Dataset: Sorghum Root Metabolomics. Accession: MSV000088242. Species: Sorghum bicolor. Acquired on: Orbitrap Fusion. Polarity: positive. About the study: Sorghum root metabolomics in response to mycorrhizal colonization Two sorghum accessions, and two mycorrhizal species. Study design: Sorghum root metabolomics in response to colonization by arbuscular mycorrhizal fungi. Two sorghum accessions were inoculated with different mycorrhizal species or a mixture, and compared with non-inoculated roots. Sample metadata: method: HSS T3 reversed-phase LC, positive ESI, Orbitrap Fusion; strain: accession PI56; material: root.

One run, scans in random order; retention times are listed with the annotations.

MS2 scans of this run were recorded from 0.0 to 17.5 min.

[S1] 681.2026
(85.0281 : 847) <C4H5O2+>
(109.0279 : 478) <C6H5O2+>
(127.0382 : 791) <C6H7O3+>
(135.0799 : 551) <C9H11O+>
(153.0177 : 4255) <C7H5O4+>
(171.0282 : 3427) <C7H7O5+>
(195.0279 : 548) <C9H7O5+>
(219.0273 : 504) <C11H7O5+>
(261.0379 : 540) <C13H9O6+>
(287.0909 : 9999) <C16H15O5+>
(298.0508 : 433)
(301.0689 : 475) <C16H13O6+>
(379.7396 : 471)
ID: C31H37O17+; most likely C31H36O17 as [M+H]+. No structure assigned. Class: Flavonoids. Elutes at 656 s.

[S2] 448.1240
(127.0384 : 671) <C6H7O3+>
(139.1237 : 403)
(159.0284 : 768) <C6H7O5+>
(182.0596 : 9999) <C12H8NO+>
(200.0703 : 5556) <C12H10NO2+>
(400.0117 : 451)
ID: Precursor ion composition C21H22NO10+; no structure assigned. Elutes at 632 s.

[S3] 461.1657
(93.0693 : 1682) <C7H9+>
(109.0642 : 2334) <C7H9O+>
(121.0641 : 2807) <C8H9O+>
(135.0437 : 1412) <C8H7O2+>
(147.1164 : 3093) <C11H15+>
(157.1008 : 2246) <C12H13+>
(171.1163 : 3974) <C13H15+>
(175.1112 : 3208) <C12H15O+>
(189.1269 : 4663) <C13H17O+>
(199.1111 : 5000) <C14H15O+>
(207.1376 : 1717) <C13H19O2+>
(217.1218 : 9999) <C14H17O2+>
(235.1324 : 6821) <C14H19O3+>
(299.0910 : 3034) <C17H15O5+>
ID: Ion formula probably C20H29O12+. This ion alone may not settle the call. Elutes at 631 s.

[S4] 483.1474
(126.9995 : 2001) <C3H4NaO4+>
(231.1349 : 2107) <C13H20NaO2+>
(249.1451 : 648) <C13H22NaO3+>
(275.1247 : 9442) <C14H20NaO4+>
(291.1561 : 1747) <C15H24NaO4+>
(293.1353 : 3291) <C14H22NaO5+>
(335.1458 : 9999) <C16H24NaO6+>
(353.1568 : 1099)
(379.1355 : 5102) <C17H24NaO8+>
(397.1460 : 1669) <C17H26NaO9+ loss of C3H2O3>
(439.1577 : 690)
(483.1455 : 942) <C20H28NaO12+ precursor>
ID: C20H28NaO12+; most likely C20H28O12 as [M+Na]+. No structure assigned. Elutes at 631 s.

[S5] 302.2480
(204.1745 : 9999) <C14H22N+ loss of C6H10O>
(230.1901 : 409) <C16H24N+ loss of C4H8O>
(232.2055 : 1013) <C16H26N+ loss of C4H6O>
(302.2475 : 3237) <C20H32NO+ precursor>
ID: The ion is C20H32NO+. Elutes at 749 s.

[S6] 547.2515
(249.2209 : 821) <C17H29O+>
(277.2158 : 2639) <C18H29O2+>
(278.2173 : 717)
(279.2225 : 676)
(295.2261 : 1175) <C18H31O3+>
(296.2270 : 429)
(299.1973 : 1426) <C18H28NaO2+>
(443.2389 : 944) <C24H36NaO6+>
(461.2503 : 3191)
(485.2520 : 757)
(503.2606 : 9999) <C26H40NaO8+ loss of CO2>
(547.2504 : 1957) <C27H40NaO10+ precursor>
ID: C27H40NaO10+; most likely C27H40O10 as [M+Na]+. No structure assigned. Elutes at 715 s.

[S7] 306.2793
(81.0694 : 225) <C6H9+>
(95.0848 : 373) <C7H11+>
(98.0594 : 1017) <C5H8NO+>
(109.1003 : 211) <C8H13+>
(121.1014 : 175) <C9H13+>
(196.1687 : 212) <C12H22NO+>
(208.1685 : 377) <C13H22NO+ loss of C7H14>
(219.1737 : 231) <C15H23O+ loss of C5H13N>
(222.1850 : 182) <C14H24NO+ loss of C6H12>
(236.1998 : 277) <C15H26NO+ loss of C5H10>
(306.2787 : 9999) <C20H36NO+ precursor>
ID: C20H36NO+; most likely C20H35NO as [M+H]+. No structure assigned. Elutes at 743 s.

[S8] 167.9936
(92.0490 : 868) <C6H6N+ loss of CS2>
(109.0099 : 1310) <C6H5S+ loss of CHNS>
(118.9672 : 635)
(124.0209 : 2469) <C6H6NS+ loss of CS>
(135.0131 : 4470) <C7H5NS+•>
(136.0209 : 1991) <C7H6NS+ loss of S>
(167.9932 : 9999) <C7H6NS2+ precursor>
ID: [M+H]+, C7H5NS2, Sc1nc2ccccc2s1, 2-Mercaptobenzothiazole [level 2]. Elutes at 731 s.

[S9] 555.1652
(121.0278 : 9999)
(250.0722 : 618)
(255.0650 : 884)
(268.0710 : 793)
(269.0476 : 1075)
(269.0804 : 5434)
(283.0597 : 575)
(295.0963 : 4338)
(299.0911 : 4148)
(387.0860 : 807)
(392.1354 : 566)
(417.0988 : 743) <C20H19FN2O5P+>
(468.1807 : 560)
(555.1617 : 1424) <C23H29FN4O9P+ precursor>
ID: Level 4: C23H28FN4O9P | [M+H]+. Elutes at 702 s.

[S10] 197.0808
(81.0694 : 1721) <C6H9+>
(91.0537 : 9999) <C7H7+>
(95.0485 : 1528) <C6H7O+>
(97.0277 : 2959) <C5H5O2+>
(109.0641 : 1482) <C7H9O+ loss of C3H4O3>
(119.0484 : 8427) <C8H7O+ loss of C2H6O3>
(121.0635 : 436) <C8H9O+ loss of C2H4O3>
(123.0798 : 732) <C8H11O+ loss of C2H2O3>
(137.0589 : 486) <C8H9O2+ loss of C2H4O2>
(147.0434 : 1688) <C9H7O2+ loss of CH6O2>
(182.0834 : 1285)
ID: C10H13O4+; most likely C10H12O4 as [M+H]+. No structure assigned. Elutes at 690 s.

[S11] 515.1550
(145.0283 : 1088) <C9H5O2+>
(177.0544 : 9999) <C10H9O3+>
ID: The ion is C26H27O11+. Elutes at 663 s.

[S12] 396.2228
(81.0330 : 1589) <C5H5O+>
(85.0278 : 9999) <C4H5O2+>
(87.0072 : 4006) <C3H3O3+>
(97.0277 : 2807) <C5H5O2+>
(99.0433 : 1730) <C5H7O2+>
(105.0176 : 5517) <C3H5O4+>
(109.0278 : 3645) <C6H5O2+>
(127.0384 : 9950) <C6H7O3+>
(145.0489 : 1308) <C6H9O4+>
(159.0282 : 3388) <C6H7O5+>
(231.0491 : 984)
ID: C17H34NO9+; most likely C17H30O9 as [M+NH4]+. No structure assigned. Elutes at 684 s.
Chance of each structure for C17H30O9 [M+NH4]+: CCCCCCCCOC1OC(COC(=O)CC(=O)O)C(O)C(O)C1O (in silico) 0.17; not listed 0.83

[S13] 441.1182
(127.0387 : 778) <C6H7O3+>
(139.0386 : 2342) <C7H7O3+>
(153.0177 : 9999) <C7H5O4+>
(155.0332 : 3200) <C7H7O4+>
(171.0282 : 5912) <C7H7O5+>
(177.0537 : 1919) <C10H9O3+>
(177.9943 : 407)
(179.0333 : 3755) <C9H7O4+>
(257.0797 : 823) <C15H13O4+>
(283.9763 : 425)
(287.0911 : 537) <C16H15O5+>
(289.1039 : 576)
(303.0845 : 461) <C16H15O6+>
ID: The ion is C23H21O9+. Elutes at 629 s.

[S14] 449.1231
(121.0276 : 3730) <C7H5O2+>
(297.0753 : 1065) <C17H13O5+>
(301.1065 : 9999) <C17H17O5+>
(421.1276 : 826) <C24H21O7+ loss of CO>
ID: Best formula C25H20O8 as [M+H]+; not identified further. Elutes at 736 s.

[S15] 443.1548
(81.0695 : 2044) <C6H9+>
(107.0486 : 1579) <C7H7O+>
(109.0643 : 4069) <C7H9O+>
(121.0642 : 2873) <C8H9O+>
(135.0435 : 2203) <C8H7O2+>
(147.1158 : 1584) <C11H15+>
(157.1008 : 3159) <C12H13+>
(171.1165 : 5473) <C13H15+>
(173.1323 : 1293) <C13H17+>
(175.1112 : 4965) <C12H15O+>
(189.1270 : 5698) <C13H17O+>
(199.1113 : 8236) <C14H15O+>
(217.1219 : 9999) <C14H17O2+>
(235.1325 : 6786) <C14H19O3+>
ID: Level 4: C20H26O11 | [M+H]+. Elutes at 632 s.

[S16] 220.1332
(109.0642 : 457) <C7H9O+>
(118.0643 : 926) <C8H8N+>
(132.0802 : 9999) <C9H10N+ loss of C4H8O2>
(144.0802 : 487) <C10H10N+ loss of C3H8O2>
(145.0880 : 417)
(158.0961 : 513) <C11H12N+ loss of C2H6O2>
(159.1040 : 598)
(174.1273 : 2085) <C12H16N+ loss of CH2O2>
(202.1222 : 7314) <C13H16NO+ loss of H2O>
ID: C13H18NO2+; most likely C13H17NO2 as [M+H]+. No structure assigned. Elutes at 689 s.

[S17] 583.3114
(85.0278 : 1196) <C4H5O2+>
(105.0176 : 882) <C3H5O4+>
(109.0281 : 901) <C6H5O2+>
(121.1012 : 845) <C9H13+>
(127.0383 : 2057) <C6H7O3+>
(149.1320 : 569) <C11H17+>
(203.1414 : 797) <C14H19O+>
(217.1574 : 709) <C15H21O+>
(229.1951 : 785)
(231.0486 : 531) <C9H11O7+>
(255.2099 : 1324) <C19H27+>
(273.2206 : 2322) <C19H29O+>
(281.2260 : 5961) <C21H29+>
(299.2364 : 9999) <C21H31O+>
ID: C30H47O11+; most likely C30H46O11 as [M+H]+. No structure assigned. Elutes at 720 s.

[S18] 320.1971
(92.0399 : 458)
(152.0813 : 645) <C7H10N3O+>
(153.0650 : 1352) <C7H9N2O2+>
(218.1291 : 467)
(219.1135 : 873)
(236.1388 : 6274) <C12H18N3O2+ loss of C5H8O>
(237.1228 : 2278) <C12H17N2O3+ loss of C5H9N>
(246.1230 : 3603) <C13H16N3O2+ loss of C4H10O>
(275.1753 : 1432)
(279.2464 : 500)
(302.1857 : 1031) <C17H24N3O2+ loss of H2O>
(320.1967 : 9999) <C17H26N3O3+ precursor>
ID: C17H26N3O3+; most likely C17H25N3O3 as [M+H]+. No structure assigned. Elutes at 732 s.
